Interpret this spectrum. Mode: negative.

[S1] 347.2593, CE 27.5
303.2697 [100] <C21H35O- (CO2 lost)> | 347.2594 [52] <C22H35O3- precursor>
Result: Ion formula C22H35O3-; adduct and structure open.

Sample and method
Study organism: Coptis chinensis
Instrument: Q Exactive
Data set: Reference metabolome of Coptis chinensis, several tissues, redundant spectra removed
